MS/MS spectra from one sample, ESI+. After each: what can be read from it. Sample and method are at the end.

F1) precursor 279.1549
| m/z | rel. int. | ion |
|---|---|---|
| 81.0337 | 19 | C5H5O+ |
| 84.0810 | 100 | C5H10N+ |
| 96.0445 | 10 | C5H6NO+ |
| 128.0707 | 70 | C6H10NO2+ |
| 130.0864 | 47 | C6H12NO2+ |
| 147.1133 | 8 | C6H15N2O2+ |
| 164.1073 | 9 | C10H14NO+ |
| 225.1239 | 32 | C11H17N2O3+ (3 H2O lost) |
| 243.1344 | 8 | C11H19N2O4+ (2 H2O lost) |
| 279.1555 | 18 | C11H23N2O6+ (precursor) |
ID: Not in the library, but it fragments like fructosyl-lysine (NC(CCCCNCC(=O)C(O)C(O)C(O)CO)C(=O)O) offset by -30.0106 = -CH2O. That gives C11H22N2O6 ([M+H]+). The scaffold is a hypothesis. Retention 14 s.

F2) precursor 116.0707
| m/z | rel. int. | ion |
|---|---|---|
| 56.0500 | 2 |  |
| 58.0656 | 3 |  |
| 59.0735 | 2 |  |
| 70.0655 | 100 | C4H8N+ (CH2O2 lost) |
| 71.0687 | 1 |  |
| 84.0445 | 2 |  |
| 98.0602 | 2 |  |
| 98.0713 | 2 |  |
| 98.0965 | 8 |  |
| 116.0707 | 21 | C5H10NO2+ (precursor) |
ID: Ion formula C5H10NO2+; adduct and structure open. Class: Carboxylic acids and derivatives. Possibly formed in the source. Confidence 1.00. Retention 16 s.

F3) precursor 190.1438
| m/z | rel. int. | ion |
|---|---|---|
| 60.0813 | 11 | C3H10N+ |
| 84.0810 | 6 | C5H10N+ |
| 85.0649 | 12 | C5H9O+ |
| 87.0442 | 7 | C4H7O2+ |
| 101.0598 | 3 | C5H9O2+ (C4H11NO lost) |
| 126.0914 | 8 | C7H12NO+ (C2H8O2 lost) |
| 130.0863 | 7 | C6H12NO2+ (C3H8O lost) |
| 144.1020 | 4 | C7H14NO2+ (C2H6O lost) |
| 144.1384 | 19 | C8H18NO+ (CH2O2 lost) |
| 190.1439 | 100 | C9H20NO3+ (precursor) |
ID: Ion formula C9H20NO3+; adduct and structure open. Confidence 0.99. Retention 19 s.

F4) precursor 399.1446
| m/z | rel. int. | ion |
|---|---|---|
| 56.0501 | 6 | C3H6N+ |
| 84.0810 | 10 |  |
| 97.0285 | 35 | C5H5O2+ |
| 102.0550 | 25 | C4H8NO2+ |
| 110.0713 | 5 |  |
| 136.0620 | 100 | C5H6N5+ protonated adenine |
| 198.9857 | 5 |  |
| 250.0937 | 52 | C10H12N5O3+ from *CC1OC(n2cnc3c(N)ncnc32)C(O)C1O |
| 268.1039 | 8 |  |
| 298.0962 | 5 |  |
ID: S-adenosyl-L-methionine, C15H22N6O5S, [M+H]+, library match (level 2). SMILES C[S+](CCC(N)C(=O)[O-])CC1OC(n2cnc3c(N)ncnc32)C(O)C1O. Retention 20 s.

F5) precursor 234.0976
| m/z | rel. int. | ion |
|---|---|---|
| 72.0811 | 32 | C4H10N+ |
| 74.0604 | 20 | C3H8NO+ |
| 84.0810 | 55 | C5H10N+ |
| 86.0966 | 83 | C5H12N+ |
| 102.0551 | 36 | C4H8NO2+ |
| 187.1165 | 28 |  |
| 188.0922 | 21 | C8H14NO4+ (CH2O2 lost) |
| 216.0872 | 60 | C9H14NO5+ (H2O lost) |
| 216.1230 | 28 |  |
| 234.0986 | 100 | C9H16NO6+ (precursor) |
ID: C9H16NO6+; most likely C9H15NO6 as [M+H]+. No structure assigned. Confidence 0.76. Retention 20 s.
Chance of each structure for C9H15NO6 [M+H]+: 0.09 CC(O)C(NC(=O)CCCC(=O)O)C(=O)O (in silico); 0.03 CC(O)CC(=O)C(=O)NC(C(=O)O)C(C)O (in silico); 0.88 something else

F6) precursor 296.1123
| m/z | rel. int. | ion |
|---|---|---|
| 84.0809 | 28 | C5H10N+ |
| 114.0551 | 27 | C5H8NO2+ |
| 123.0442 | 32 | C7H7O2+ |
| 131.0579 | 24 |  |
| 136.0759 | 40 | C8H10NO+ |
| 148.0758 | 26 | C9H10NO+ |
| 165.0548 | 41 | C9H9O3+ |
| 250.1075 | 100 | C13H16NO4+ (CH2O2 lost) |
| 278.1024 | 54 | C14H16NO5+ (H2O lost) |
| 296.1132 | 48 | C14H18NO6+ (precursor) |
ID: Ion formula C14H18NO6+; adduct and structure open. Class: Carboxylic acids and derivatives. Confidence 0.99. Retention 21 s.

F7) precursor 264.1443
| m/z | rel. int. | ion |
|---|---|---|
| 86.0966 | 29 | C5H12N+ |
| 88.0394 | 18 | C3H6NO2+ |
| 122.0713 | 14 |  |
| 131.0579 | 20 |  |
| 133.0319 | 16 |  |
| 182.1178 | 20 | C10H16NO2+ (CH6O4 lost) |
| 200.1283 | 100 | C10H18NO3+ (CH2O2 + H2O lost) |
| 218.1391 | 28 | C10H20NO4+ (CH2O2 lost) |
| 228.1233 | 44 | C11H18NO4+ (2 H2O lost) |
| 246.1339 | 53 | C11H20NO5+ (H2O lost) |
ID: C11H22NO6+; most likely C11H21NO6 as [M+H]+. No structure assigned. Class: Carboxylic acids and derivatives. Confidence 0.96. Retention 24 s.
Chance of each structure for C11H21NO6 [M+H]+: 0.19 CC(C)CC(NCC(=O)C(O)C(O)CO)C(=O)O; 0.06 CC(C)CC(NCC1(O)OCC(O)C1O)C(=O)O (in silico); 0.75 something else

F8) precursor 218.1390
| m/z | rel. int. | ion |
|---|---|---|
| 74.0605 | 6 | C3H8NO+ |
| 84.0810 | 15 | C5H10N+ |
| 86.0603 | 5 | C4H8NO+ |
| 86.0966 | 17 | C5H12N+ |
| 98.0965 | 16 | C6H12N+ |
| 154.0866 | 7 | C8H12NO2+ (C2H8O2 lost) |
| 172.0968 | 8 | C8H14NO3+ (C2H6O lost) |
| 200.0916 | 6 |  |
| 200.1283 | 100 | C10H18NO3+ (H2O lost) |
| 218.1356 | 5 |  |
ID: Ion formula C10H20NO4+; adduct and structure open. Confidence 1.00. Retention 24 s.

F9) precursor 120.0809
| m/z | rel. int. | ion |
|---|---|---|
| 79.0544 | 1 |  |
| 91.0542 | 3 | C7H7+ (CH3N lost) |
| 93.0699 | 10 | C7H9+ (HCN lost) |
| 95.0491 | 1 |  |
| 103.0542 | 33 | C8H7+ (NH3 lost) |
| 104.0575 | 1 |  |
| 118.0651 | 1 |  |
| 120.0808 | 100 | C8H10N+ (precursor) |
ID: Ion formula C8H10N+; adduct and structure open. Confidence 1.00. Retention 28 s.

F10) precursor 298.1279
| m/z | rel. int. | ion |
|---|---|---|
| 84.0810 | 19 |  |
| 91.0543 | 19 | C7H7+ |
| 120.0809 | 54 | C8H10N+ |
| 132.0809 | 60 | C9H10N+ |
| 136.0618 | 26 |  |
| 178.0864 | 25 | C10H12NO2+ |
| 192.1016 | 24 | C11H14NO2+ |
| 234.1127 | 100 | C13H16NO3+ (CH2O2 + H2O lost) |
| 262.1074 | 76 | C14H16NO4+ (2 H2O lost) |
| 280.1179 | 77 | C14H18NO5+ (H2O lost) |
ID: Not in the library, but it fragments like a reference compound (O=CC(NC(Cc1ccccc1)C(=O)O)C(O)C(O)C(O)CO) offset by -30.0106 = -CH2O. Likely C14H19NO6, observed as [M+H]+. The link is tentative. Retention 31 s.

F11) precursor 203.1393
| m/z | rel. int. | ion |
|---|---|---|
| 73.0286 | 20 | C3H5O2+ |
| 86.0966 | 100 | C5H12N+ |
| 98.0238 | 22 | C4H4NO2+ |
| 116.0343 | 28 | C4H6NO3+ (C5H13N lost) |
| 124.0759 | 18 | C7H10NO+ (C2H9NO2 lost) |
| 132.1021 | 69 | C6H14NO2+ (C3H5NO lost) |
| 142.0865 | 35 | C7H12NO2+ (C2H7NO lost) |
| 156.1386 | 24 |  |
| 157.1329 | 20 | C8H17N2O+ (CH2O2 lost) |
| 184.0968 | 31 |  |
ID: C9H19N2O3+; most likely C9H18N2O3 as [M+H]+. No structure assigned. Confidence 0.82. Retention 32 s.
Chance of each structure for C9H18N2O3 [M+H]+: 0.06 H-Beta-Ala-Leu-OH, CC(C)CC(NC(=O)CCN)C(=O)O; 0.05 Ala-Leu, CC(C)CC(NC(=O)C(C)N)C(=O)O; 0.05 2-(3-aminopropanoylamino)-3-methylpentanoic acid, CCC(C)C(NC(=O)CCN)C(=O)O; 0.03 Ala-Ile, CCC(C)C(NC(=O)C(C)N)C(=O)O; 0.81 something else

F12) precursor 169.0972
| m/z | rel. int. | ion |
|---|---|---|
| 95.0604 | 6 | C5H7N2+ (C3H6O2 lost) |
| 109.0762 | 79 | C6H9N2+ (C2H4O2 lost) |
| 121.0761 | 17 | C7H9N2+ (CH4O2 lost) |
| 123.0916 | 6 | C7H11N2+ (CH2O2 lost) |
| 125.0711 | 24 | C6H9N2O+ (C2H4O lost) |
| 127.0867 | 8 | C6H11N2O+ (C2H2O lost) |
| 133.0761 | 10 | C8H9N2+ (2 H2O lost) |
| 139.0867 | 8 | C7H11N2O+ (CH2O lost) |
| 151.0867 | 89 | C8H11N2O+ (H2O lost) |
| 169.0973 | 100 | C8H13N2O2+ (precursor) |
ID: Ion formula C8H13N2O2+; adduct and structure open. Confidence 0.99. Retention 32 s.

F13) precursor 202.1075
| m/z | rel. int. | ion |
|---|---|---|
| 72.0447 | 11 | C3H6NO+ |
| 73.0287 | 14 | C3H5O2+ |
| 86.0966 | 11 | C5H12N+ |
| 98.0238 | 18 | C4H4NO2+ |
| 100.0394 | 12 | C4H6NO2+ |
| 116.0343 | 30 | C4H6NO3+ (C5H10O lost) |
| 124.0759 | 27 | C7H10NO+ (C2H6O3 lost) |
| 142.0864 | 31 | C7H12NO2+ (C2H4O2 lost) |
| 184.0970 | 31 | C9H14NO3+ (H2O lost) |
| 202.1075 | 100 | C9H16NO4+ (precursor) |
ID: Ion formula C9H16NO4+; adduct and structure open. Confidence 1.00. Retention 33 s.

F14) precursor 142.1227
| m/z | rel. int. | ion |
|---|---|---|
| 57.0704 | 10 | C4H9+ (C4H7NO lost) |
| 58.0656 | 2 | C3H8N+ (C5H8O lost) |
| 69.0702 | 3 | C5H9+ (C3H7NO lost) |
| 72.9374 | 4 |  |
| 85.0650 | 15 | C5H9O+ (C3H7N lost) |
| 86.0966 | 12 | C5H12N+ (C3H4O lost) |
| 98.0600 | 3 | C5H8NO+ (C3H8 lost) |
| 113.9636 | 3 |  |
| 114.0915 | 6 | C6H12NO+ (C2H4 lost) |
| 142.1228 | 100 | C8H16NO+ (precursor) |
ID: Ion formula C8H16NO+; adduct and structure open. Confidence 0.97. Retention 33 s.

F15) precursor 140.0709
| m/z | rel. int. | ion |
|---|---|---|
| 55.0547 | 8 | C4H7+ (C3H3NO2 lost) |
| 69.0702 | 9 | C5H9+ (C2HNO2 lost) |
| 70.0655 | 16 | C4H8N+ (C3H2O2 lost) |
| 74.0967 | 10 |  |
| 94.0654 | 7 | C6H8N+ (CH2O2 lost) |
| 98.0601 | 64 | C5H8NO+ (C2H2O lost) |
| 112.0757 | 11 | C6H10NO+ (CO lost) |
| 116.9659 | 24 |  |
| 122.0597 | 9 | C7H8NO+ (H2O lost) |
| 140.0706 | 100 | C7H10NO2+ (precursor) |
ID: Ion formula C7H10NO2+; adduct and structure open. Confidence 0.92. Retention 34 s.

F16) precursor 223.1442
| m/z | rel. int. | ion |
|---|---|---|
| 84.0808 | 17 | C5H10N+ |
| 87.0442 | 61 | C4H7O2+ |
| 120.0809 | 100 | C8H10N+ |
| 137.0459 | 7 |  |
| 137.1074 | 44 | C8H13N2+ (C4H6O2 lost) |
| 147.0582 | 14 |  |
| 178.0499 | 5 |  |
| 205.0977 | 6 |  |
| 206.1177 | 15 | C12H16NO2+ (NH3 lost) |
| 223.1441 | 79 | C12H19N2O2+ (precursor) |
ID: Best ion formula, uncertain: C12H19N2O2+. Confidence 0.50. Retention 35 s.

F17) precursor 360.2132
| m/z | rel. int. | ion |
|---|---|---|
| 70.0654 | 4 | C4H8N+ |
| 72.0812 | 37 | C4H10N+ |
| 84.0808 | 18 | C5H10N+ |
| 86.0966 | 100 | C5H12N+ |
| 118.0862 | 5 | C5H12NO2+ |
| 129.1022 | 13 | C6H13N2O+ |
| 130.0865 | 3 |  |
| 148.0606 | 11 | C5H10NO4+ |
| 185.1648 | 61 | C10H21N2O+ |
| 213.1597 | 16 | C11H21N2O2+ |
ID: C16H30N3O6+; most likely C16H29N3O6 as [M+H]+. No structure assigned. Confidence 0.96. Retention 35 s.
Chance of each structure for C16H29N3O6 [M+H]+: 0.48 Ile-Val-Glu, CCC(C)C(N)C(=O)NC(C(=O)NC(CCC(=O)O)C(=O)O)C(C)C; 0.06 Leu-Val-Glu, CC(C)CC(N)C(=O)NC(C(=O)NC(CCC(=O)O)C(=O)O)C(C)C; 0.04 Val-Ile-Glu, CCC(C)C(NC(=O)C(N)C(C)C)C(=O)NC(CCC(=O)O)C(=O)O; 0.42 something else

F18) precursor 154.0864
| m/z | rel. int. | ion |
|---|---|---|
| 72.9375 | 4 |  |
| 84.0810 | 7 | C5H10N+ (C3H2O2 lost) |
| 91.0545 | 3 |  |
| 108.0809 | 10 | C7H10N+ (CH2O2 lost) |
| 111.0441 | 4 |  |
| 113.9639 | 9 |  |
| 126.0917 | 4 |  |
| 131.9746 | 4 |  |
| 136.0759 | 100 | C8H10NO+ (H2O lost) |
| 154.0865 | 79 | C8H12NO2+ (precursor) |
ID: Ion formula C8H12NO2+; adduct and structure open. Confidence 1.00. Retention 37 s.

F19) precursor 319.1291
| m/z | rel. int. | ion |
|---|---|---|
| 70.0655 | 14 | C4H8N+ |
| 72.0810 | 7 | C4H10N+ |
| 86.0966 | 82 | C5H12N+ |
| 110.0713 | 11 |  |
| 121.0651 | 7 | C8H9O+ |
| 211.0872 | 100 | C13H11N2O+ |
| 211.1072 | 9 | C10H15N2O3+ |
| 223.0869 | 8 | C14H11N2O+ (C2H8O4 lost) |
| 301.1178 | 95 | C16H17N2O4+ (H2O lost) |
| 319.1284 | 89 | C16H19N2O5+ (precursor) |
ID: C16H19N2O5+; most likely C16H18N2O5 as [M+H]+. No structure assigned. Confidence 0.77. Retention 37 s.
Chance of each structure for C16H18N2O5 [M+H]+: 0.11 1-(9H-pyrido[3,4-b]indol-1-yl)pentane-1,2,3,4,5-pentol, OCC(O)C(O)C(O)C(O)c1nccc2c1[nH]c1ccccc12 (in silico); 0.06 OCc1cc2c([nH]c3ccccc32)c(C(O)C(O)C(O)CO)n1; 0.04 1-(1H-perimidin-2-yl)pentane-1,2,3,4,5-pentol, OCC(O)C(O)C(O)C(O)C1=Nc2cccc3cccc(c23)N1; 0.79 something else

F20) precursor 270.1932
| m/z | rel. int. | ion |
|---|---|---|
| 70.0653 | 6 | C4H8N+ |
| 72.0811 | 7 | C4H10N+ |
| 84.0809 | 6 | C5H10N+ |
| 85.0649 | 8 | C5H9O+ |
| 140.0707 | 16 | C7H10NO2+ |
| 183.1488 | 31 | C10H19N2O+ (C2H5N3O lost) |
| 211.1446 | 87 | C11H19N2O2+ (CH5N3 lost) |
| 224.1284 | 9 |  |
| 253.1653 | 17 | C12H21N4O2+ (NH3 lost) |
| 270.1932 | 100 | C12H24N5O2+ (precursor) |
ID: C12H24N5O2+; most likely C12H23N5O2 as [M+H]+. No structure assigned. Confidence 0.91. Retention 41 s.
Chance of each structure for C12H23N5O2 [M+H]+: 0.45 cyclo(L-Leu-Arg), CC(C)CC1NC(=O)C(CCCNC(=N)N)NC1=O; 0.04 CCC(C)C1NC(=O)C(CCCNC(=N)N)NC1=O (in silico); 0.51 something else

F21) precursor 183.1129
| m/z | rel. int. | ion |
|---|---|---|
| 84.0809 | 5 | C5H10N+ (C4H5NO2 lost) |
| 94.0653 | 7 | C6H8N+ (C3H7NO2 lost) |
| 124.0757 | 6 | C7H10NO+ (C2H5NO lost) |
| 136.0999 | 7 | C8H12N2+• |
| 139.0869 | 6 | C7H11N2O+ (C2H4O lost) |
| 152.0942 | 26 | C8H12N2O+• |
| 153.1028 | 15 | C8H13N2O+ (CH2O lost) |
| 165.1024 | 42 | C9H13N2O+ (H2O lost) |
| 168.0427 | 5 |  |
| 183.1129 | 100 | C9H15N2O2+ (precursor) |
ID: C9H15N2O2+; most likely C9H14N2O2 as [M+H]+. No structure assigned. Confidence 0.80. Retention 41 s.
Chance of each structure for C9H14N2O2 [M+H]+: 0.13 Cc1nc(C)c(C(O)CO)nc1C (in silico); 0.04 1-[6-(dimethylamino)-3-pyridinyl]ethane-1,2-diol, CN(C)c1ccc(C(O)CO)cn1; 0.83 something else

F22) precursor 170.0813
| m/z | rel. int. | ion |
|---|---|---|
| 70.0656 | 6 | C4H8N+ |
| 89.0712 | 7 |  |
| 93.0571 | 6 |  |
| 96.0809 | 12 | C6H10N+ (C2H2O3 lost) |
| 110.0600 | 63 | C6H8NO+ (C2H4O2 lost) |
| 124.0758 | 97 | C7H10NO+ (CH2O2 lost) |
| 128.9507 | 10 |  |
| 146.9611 | 9 |  |
| 152.0706 | 77 | C8H10NO2+ (H2O lost) |
| 170.0813 | 100 | C8H12NO3+ (precursor) |
ID: Ion formula C8H12NO3+; adduct and structure open. Confidence 1.00. Retention 43 s.

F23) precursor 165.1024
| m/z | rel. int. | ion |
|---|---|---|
| 80.0497 | 4 | C5H6N+ (C4H7NO lost) |
| 81.0702 | 2 | C6H9+ (C3H4N2O lost) |
| 95.0493 | 6 | C6H7O+ (C3H6N2 lost) |
| 119.0493 | 4 | C8H7O+ (CH6N2 lost) |
| 120.0811 | 27 | C8H10N+ (CH3NO lost) |
| 123.0441 | 9 |  |
| 139.0869 | 14 | C7H11N2O+ (C2H2 lost) |
| 142.9669 | 4 |  |
| 147.0914 | 3 | C9H11N2+ (H2O lost) |
| 165.1025 | 100 | C9H13N2O+ (precursor) |
ID: Ion formula C9H13N2O+; adduct and structure open. Confidence 0.97. Retention 48 s.
Chance of each structure for C9H12N2O [M+H]+: 0.35 NC(=O)C(N)Cc1ccccc1; 0.65 something else

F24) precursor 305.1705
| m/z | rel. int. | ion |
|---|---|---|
| 84.0809 | 5 | C5H10N+ |
| 86.0966 | 10 | C5H12N+ |
| 100.0757 | 100 | C5H10NO+ |
| 116.0708 | 12 | C5H10NO2+ |
| 132.1017 | 5 | C6H14NO2+ |
| 146.0813 | 74 | C6H12NO3+ |
| 241.1553 | 4 |  |
| 259.1652 | 20 | C12H23N2O4+ (CH2O2 lost) |
| 287.1598 | 4 | C13H23N2O5+ (H2O lost) |
| 305.1712 | 12 | C13H25N2O6+ (precursor) |
ID: C13H25N2O6+; most likely C13H24N2O6 as [M+H]+. No structure assigned. Class: Carboxylic acids and derivatives. Confidence 1.00. Retention 58 s.
Chance of each structure for C13H24N2O6 [M+H]+: 0.05 CCC(C)C(NC(=O)C(NC(C)C(=O)O)C(C)O)C(=O)O (in silico); 0.05 CCC(C)C(NC(=O)C(C)NC(C(=O)O)C(C)O)C(=O)O (in silico); 0.90 something else

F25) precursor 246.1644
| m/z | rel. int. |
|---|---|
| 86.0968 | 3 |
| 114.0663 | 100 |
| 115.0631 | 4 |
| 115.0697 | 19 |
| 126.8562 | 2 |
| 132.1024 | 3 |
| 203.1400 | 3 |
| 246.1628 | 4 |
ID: Not annotated. Retention 66 s.

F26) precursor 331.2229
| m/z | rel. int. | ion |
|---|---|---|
| 56.9345 | 4 |  |
| 84.0810 | 100 | C5H10N+ |
| 130.0865 | 79 | C6H12NO2+ |
| 201.9959 | 5 |  |
| 268.1903 | 17 | C15H26NO3+ (CH5NO2 lost) |
| 304.2624 | 5 |  |
| 331.2234 | 39 | C16H31N2O5+ (precursor) |
ID: C16H31N2O5+; most likely C16H30N2O5 as [M+H]+. No structure assigned. Class: Carboxylic acids and derivatives. Confidence 0.96. Retention 77 s.
Chance of each structure for C16H30N2O5 [M+H]+: 0.12 NC(CCCCNC(=O)CCCCCCCCC(=O)O)C(=O)O (in silico); 0.07 NCCCCC(NC(=O)CCCCCCCCC(=O)O)C(=O)O (in silico); 0.81 something else

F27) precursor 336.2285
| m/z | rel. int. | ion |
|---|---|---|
| 70.0656 | 4 |  |
| 84.0810 | 4 |  |
| 107.0491 | 4 | C7H7O+ |
| 114.0914 | 7 | C6H12NO+ |
| 206.1179 | 100 | C12H16NO2+ |
| 207.1207 | 4 |  |
| 213.0556 | 4 |  |
| 234.1245 | 24 | C12H16N3O2+ |
| 319.2023 | 5 | C18H27N2O3+ (NH3 lost) |
| 336.2273 | 60 | C18H30N3O3+ (precursor) |
ID: C18H30N3O3+; most likely C18H29N3O3 as [M+H]+. No structure assigned. Class: Phenols. Confidence 0.94. Retention 124 s.
Chance of each structure for C18H29N3O3 [M+H]+: 0.22 CC(=O)NCCCCNCCCNC(=O)CCc1ccc(O)cc1 (in silico); 0.78 something else

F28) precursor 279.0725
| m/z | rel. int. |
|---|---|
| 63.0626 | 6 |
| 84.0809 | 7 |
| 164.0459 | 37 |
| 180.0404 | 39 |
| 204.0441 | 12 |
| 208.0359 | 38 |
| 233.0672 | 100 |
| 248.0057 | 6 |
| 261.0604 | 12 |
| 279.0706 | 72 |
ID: Unknown. Retention 124 s.

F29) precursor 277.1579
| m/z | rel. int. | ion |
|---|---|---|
| 61.0112 | 4 |  |
| 70.0655 | 51 | C4H8N+ |
| 72.0811 | 4 |  |
| 84.0448 | 3 |  |
| 84.0810 | 4 |  |
| 118.0686 | 100 | C5H12NS+ |
| 120.0808 | 5 | C8H10N+ |
| 136.0758 | 3 |  |
| 146.0608 | 3 |  |
| 277.1568 | 22 | C12H25N2O3S+ (precursor) |
ID: C12H25N2O3S+; most likely C12H24N2O3S as [M+H]+. No structure assigned. Class: Carboxylic acids and derivatives. Confidence 0.99. Retention 127 s.

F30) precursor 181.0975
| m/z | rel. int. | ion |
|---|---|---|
| 59.9013 | 4 |  |
| 85.0498 | 4 |  |
| 120.1127 | 4 |  |
| 125.8975 | 5 |  |
| 135.0916 | 44 | C8H11N2+ (CH2O2 lost) |
| 136.0759 | 18 | C8H10NO+ (CH3NO lost) |
| 163.0865 | 37 | C9H11N2O+ (H2O lost) |
| 181.0973 | 100 | C9H13N2O2+ (precursor) |
ID: Ion formula C9H13N2O2+; adduct and structure open. Confidence 0.99. Retention 128 s.

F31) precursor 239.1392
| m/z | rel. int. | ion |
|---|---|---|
| 84.0809 | 3 |  |
| 107.0607 | 10 | C6H7N2+ |
| 123.0441 | 4 | C7H7O2+ |
| 165.0549 | 66 | C9H9O3+ (C3H10N2 lost) |
| 166.0572 | 3 |  |
| 175.1234 | 37 | C11H15N2+ (CH2O2 + H2O lost) |
| 221.0811 | 5 |  |
| 221.1286 | 100 | C12H17N2O2+ (H2O lost) |
| 222.1320 | 3 |  |
| 239.1394 | 19 | C12H19N2O3+ (precursor) |
ID: Ion formula C12H19N2O3+; adduct and structure open. Confidence 0.99. Retention 130 s.
Chance of each structure for C12H18N2O3 [M+H]+: 0.12 NCCCNC(Cc1ccc(O)cc1)C(=O)O; 0.88 something else

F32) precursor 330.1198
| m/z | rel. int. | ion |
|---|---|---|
| 70.0654 | 2 |  |
| 83.0606 | 1 |  |
| 120.0444 | 3 |  |
| 132.0445 | 100 | C8H6NO+ |
| 133.0513 | 3 |  |
| 137.0473 | 15 | C7H7NO2+• |
| 216.1131 | 4 |  |
| 244.1082 | 36 | C13H14N3O2+ (C2H2N2O2 lost) |
| 313.0934 | 4 |  |
| 330.1194 | 67 | C15H16N5O4+ (precursor) |
ID: Formula C15H15N5O4 ([M+H]+), rings plus double bonds: 11. No structure assigned. Retention 131 s.

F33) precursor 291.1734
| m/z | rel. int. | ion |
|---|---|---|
| 61.0111 | 1 |  |
| 70.0657 | 2 |  |
| 84.0810 | 39 | C5H10N+ |
| 98.0966 | 1 |  |
| 132.0842 | 100 | C6H14NS+ |
| 138.9495 | 1 |  |
| 224.9536 | 1 |  |
| 273.8691 | 1 |  |
| 274.1067 | 2 |  |
| 291.1732 | 14 | C13H27N2O3S+ (precursor) |
ID: C13H27N2O3S+; most likely C13H26N2O3S as [M+H]+. No structure assigned. Confidence 1.00. Retention 134 s.

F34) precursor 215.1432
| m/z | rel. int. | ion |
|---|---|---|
| 119.0855 | 8 | C9H11+ (C6H8O lost) |
| 121.0652 | 8 | C8H9O+ (C7H10 lost) |
| 131.0859 | 8 | C10H11+ (C5H8O lost) |
| 145.1015 | 15 | C11H13+ (C4H6O lost) |
| 159.0807 | 36 | C11H11O+ (C4H8 lost) |
| 173.0965 | 16 | C12H13O+ (C3H6 lost) |
| 173.1323 | 10 | C13H17+ (C2H2O lost) |
| 187.1485 | 12 | C14H19+ (CO lost) |
| 197.1325 | 17 | C15H17+ (H2O lost) |
| 215.1434 | 100 | C15H19O+ (precursor) |
ID: Level 4: C15H19O+. Retention 142 s.

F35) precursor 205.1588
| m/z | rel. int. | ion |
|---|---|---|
| 81.0701 | 25 | C6H9+ |
| 95.0854 | 9 | C7H11+ |
| 105.0703 | 9 | C8H9+ |
| 107.0856 | 23 | C8H11+ (C6H10O lost) |
| 120.0808 | 10 |  |
| 121.1013 | 24 | C9H13+ (C5H8O lost) |
| 145.1016 | 22 | C11H13+ (C3H8O lost) |
| 146.0604 | 9 |  |
| 187.1479 | 15 | C14H19+ (H2O lost) |
| 205.1588 | 100 | C14H21O+ (precursor) |
ID: Formula only (level 4): ion C14H21O+; adduct uncertain. Retention 143 s.

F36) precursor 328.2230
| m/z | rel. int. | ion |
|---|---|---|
| 70.0655 | 100 | C4H8N+ |
| 72.0812 | 12 | C4H10N+ |
| 84.0810 | 7 | C5H10N+ |
| 86.0967 | 13 | C5H12N+ |
| 123.0442 | 27 | C7H7O2+ |
| 136.0759 | 47 | C8H10NO+ |
| 169.1339 | 74 | C9H17N2O+ |
| 197.1286 | 28 | C10H17N2O2+ |
| 215.1393 | 13 | C10H19N2O3+ |
| 328.2224 | 9 | C16H30N3O4+ (precursor) |
ID: C16H30N3O4+; most likely C16H29N3O4 as [M+H]+. No structure assigned. Confidence 0.98. Retention 145 s.
Chance of each structure for C16H29N3O4 [M+H]+: 0.08 Pro-Val-Ile, CCC(C)C(NC(=O)C(NC(=O)C1CCCN1)C(C)C)C(=O)O; 0.05 Diprotin B, CC(C)CC(NC(=O)C1CCCN1C(=O)C(N)C(C)C)C(=O)O; 0.87 something else

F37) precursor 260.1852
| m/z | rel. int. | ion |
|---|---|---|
| 68.0719 | 8 |  |
| 70.0654 | 9 | C4H8N+ |
| 73.9611 | 7 |  |
| 74.0603 | 100 | C3H8NO+ |
| 84.0809 | 32 | C5H10N+ |
| 86.0966 | 13 | C5H12N+ |
| 120.0804 | 9 | C8H10N+ |
| 238.2186 | 8 |  |
ID: Ion formula C13H26NO4+; adduct and structure open. Class: Carboxylic acids and derivatives. Confidence 1.00. Retention 147 s.

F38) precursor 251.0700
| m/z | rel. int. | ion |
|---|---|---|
| 65.0390 | 6 | C5H5+ |
| 105.0339 | 3 | C7H5O+ |
| 130.0415 | 10 | C9H6O+• |
| 167.0855 | 5 | C13H11+ (C3O3 lost) |
| 181.0639 | 4 |  |
| 195.0802 | 4 | C14H11O+ (C2O2 lost) |
| 205.0651 | 4 | C15H9O+ (CH2O2 lost) |
| 206.0740 | 3 |  |
| 223.0761 | 15 | C15H11O2+ (CO lost) |
| 251.0703 | 100 | C16H11O3+ (precursor) |
ID: Ion formula C16H11O3+; adduct and structure open. Confidence 0.93. Retention 150 s.

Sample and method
Species: Mus musculus
Mass spectrometer: Q Exactive
Study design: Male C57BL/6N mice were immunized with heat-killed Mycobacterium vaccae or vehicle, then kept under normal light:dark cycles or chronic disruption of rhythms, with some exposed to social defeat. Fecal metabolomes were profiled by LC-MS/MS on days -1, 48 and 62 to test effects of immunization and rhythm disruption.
Latitude and longitude as deposited: 40.10 N, 107.25 W
Setting: normal light:dark cycle
Treatment: vehicle (borate-buffered saline)
Social defeat: SD
Strain: C57BL/6N
Method: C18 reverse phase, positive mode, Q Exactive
Material: feces
Time: day 62
Title: ONR Primary - Stool
